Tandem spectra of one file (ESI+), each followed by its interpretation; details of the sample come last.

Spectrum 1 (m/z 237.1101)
strong (>30%): 57.070 [C4H9+] 97.065 [C6H9O+] 153.055 [C8H9O3+ loss of C5H8O]
medium (5-30%): 69.033 [C4H5O+] 111.045 [C6H7O2+] 111.081 [C7H11O+] 135.045 163.037 191.108 209.119
Best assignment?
Ion formula C13H17O4+; adduct and structure open. tR 0.6 min.

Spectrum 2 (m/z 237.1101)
strong (>30%): 57.070 [C4H9+] 111.045 [C6H7O2+] 111.081 [C7H11O+] 125.024 [C6H5O3+] 125.059 [C7H9O2+] 153.056 [C8H9O3+ loss of C5H8O]
medium (5-30%): 135.046 180.988 181.048 191.108 [C12H15O2+ loss of CH2O2]
Identity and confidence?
Ion formula C13H17O4+; adduct and structure open. tR 1.0 min.

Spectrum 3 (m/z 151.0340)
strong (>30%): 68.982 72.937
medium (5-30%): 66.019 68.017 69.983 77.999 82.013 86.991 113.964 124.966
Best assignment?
Unknown. tR 2.4 min.

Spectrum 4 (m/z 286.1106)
strong (>30%): 85.028 [C4H5O2+]
medium (5-30%): 61.028 [C2H5O2+] 69.033 [C4H5O+] 86.032 91.039 [C3H7O3+] 97.028 [C5H5O2+] 99.044 [C5H7O2+] 109.029 [C6H5O2+] 127.039 [C6H7O3+] 145.050 [C6H9O4+]
What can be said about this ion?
C9H20NO9+; most likely C9H16O9 as [M+NH4]+. No structure assigned. tR 2.9 min.

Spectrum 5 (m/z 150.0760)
strong (>30%): 150.077 [C6H8N5+ (precursor)]
medium (5-30%): 109.051 [C4H5N4+ loss of C2H3N] 134.058 135.054 [C5H5N5+•]
weak (<5%): 82.040 [C3H4N3+ loss of C3H4N2] 92.024 [C4H2N3+ loss of C2H6N2] 94.039 106.040 [C5H4N3+ loss of CH4N2] 123.067 [C5H7N4+ loss of HCN] 133.052 [C6H5N4+ loss of NH3]
Annotation?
Ion formula C6H8N5+; adduct and structure open. tR 3.0 min.

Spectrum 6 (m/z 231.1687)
strong (>30%): 84.080 [C5H10N+] 130.086 [C6H12NO2+] 231.171 [C11H23N2O3+ (precursor)]
medium (5-30%): 60.044 [C2H6NO+] 60.081 [C3H10N+] 85.064 [C5H9O+] 86.097 [C5H12N+] 99.044 [C5H7O2+] 118.086 [C5H12NO2+] 126.093
Identity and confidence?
Ion formula C11H23N2O3+; adduct and structure open. tR 3.1 min.
Chance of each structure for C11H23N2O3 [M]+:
(5-acetamido-5-carboxypentyl)-trimethylazanium, CC(=O)NC(CCCC[N+](C)(C)C)C(=O)O 0.30
something else 0.70

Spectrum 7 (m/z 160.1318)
strong (>30%): 55.054 [C4H7+] 59.049 [C3H7O+] 60.081 [C3H10N+] 83.049 [C5H7O+ loss of C3H11NO] 101.060 [C5H9O2+ loss of C3H9N] 121.052 160.133 [C8H18NO2+ (precursor)]
medium (5-30%): 84.045 [C4H6NO+ loss of C4H12O] 84.959 105.033
Which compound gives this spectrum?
Ion formula C8H18NO2+; adduct and structure open. tR 3.1 min.

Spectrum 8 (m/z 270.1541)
strong (>30%): 211.109 [C10H15N2O3+ loss of CH5N3]
medium (5-30%): 70.065 [C4H8N+] 86.060 [C4H8NO+] 141.066 [C6H9N2O2+] 165.101 172.934 190.944 210.124 [C10H16N3O2+ loss of CH4N2O] 212.112 270.157 [C11H20N5O3+ (precursor)]
What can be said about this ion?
C11H20N5O3+; most likely C11H19N5O3 as [M+H]+. No structure assigned. tR 3.6 min.
Chance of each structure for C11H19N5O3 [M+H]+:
N=C(N)NCCCC1NC(=O)C2CC(O)CN2C1=O (in silico) 0.15
NC(N)=NCCCC1NC2CCC(C(=O)O)N2C1=O (in silico) 0.03
something else 0.82

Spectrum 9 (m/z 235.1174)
strong (>30%): 57.070 [C4H9+] 110.072 [C5H8N3+ histidine immonium] 235.119 [C11H15N4O2+ (precursor)]
medium (5-30%): 70.065 [C4H8N+ pyrrolinium (proline/pyrrolidine immonium)] 83.049 [C5H7O+] 111.043 [C6H7O2+] 111.080 [C7H11O+] 139.039 154.055 195.102
What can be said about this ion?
Cyclo(his-pro), O=C1C(Cc2cnc[nH]2)N=C(O)C2CCCN12; C11H14N4O2, [M+H]+. No standard was run. tR 3.7 min.
Chance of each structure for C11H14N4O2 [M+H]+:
Cyclo(his-pro), O=C1C(Cc2cnc[nH]2)N=C(O)C2CCCN12 1.00
something else 0.00

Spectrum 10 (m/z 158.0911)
strong (>30%): 70.065 [C4H8N+ loss of C2H4N2O2] 112.087 [C5H10N3+ loss of CH2O2] 158.092 [C6H12N3O2+ (precursor)]
medium (5-30%): 71.068 95.061 [C5H7N2+ loss of CH5NO2] 102.092 [C5H12NO+ loss of CN2O] 121.052
weak (<5%): 68.049 [C4H6N+ loss of C2H6N2O2] 99.019 [C3H3N2O2+ loss of C3H9N] 141.067
What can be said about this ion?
C6H12N3O2+; most likely C6H11N3O2 as [M+H]+. No structure assigned. tR 3.8 min.
Chance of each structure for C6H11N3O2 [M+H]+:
2-amino-5-(cyanoamino)pentanoic acid, N#CNCCCC(N)C(=O)O 0.30
NC1=NCCCC(C(=O)O)N1 0.23
2-amino-2-(propyliminomethylimino)acetic acid, CCCN=CN=C(N)C(=O)O 0.04
something else 0.43

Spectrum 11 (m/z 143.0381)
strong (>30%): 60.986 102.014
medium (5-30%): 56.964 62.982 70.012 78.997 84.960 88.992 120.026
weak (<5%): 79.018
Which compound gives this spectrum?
No annotation. tR 4.2 min.

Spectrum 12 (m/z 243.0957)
strong (>30%): 84.044 [C4H6NO+] 86.059 [C4H8NO+] 197.093 [C9H13N2O3+ loss of CH2O2]
medium (5-30%): 68.049 [C4H6N+] 87.064 88.039 [C3H6NO2+] 98.059 116.973 162.948 225.088 [C10H13N2O4+ loss of H2O]
Best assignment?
C10H15N2O5+; most likely C10H14N2O5 as [M+H]+. No structure assigned. tR 4.3 min.
Chance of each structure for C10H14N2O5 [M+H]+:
O=C(O)CCC1NC(=O)C2CC(O)CN2C1=O (in silico) 0.20
something else 0.80

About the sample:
Species: Streptomyces sp.
Preparation in this study: Extracts of broth and mycelium from cultures in medium A and GYM, some with XAD resin; Agilent 6550 Q-TOF LC-MS; data converted to mzXML.
Study design: An endophytic Streptomyces strain from Citrus was cultured in two media and analysed by LC-MS for molecular networking. Culture broth (Meio) and mycelium (Micelio) extracts, some with XAD resin, were compared.
Extract: XAD resin adsorption
Strain: CBMAI 2043
Material: culture broth
Title: Endophytic Streptomyces sp. CBMAI 2043
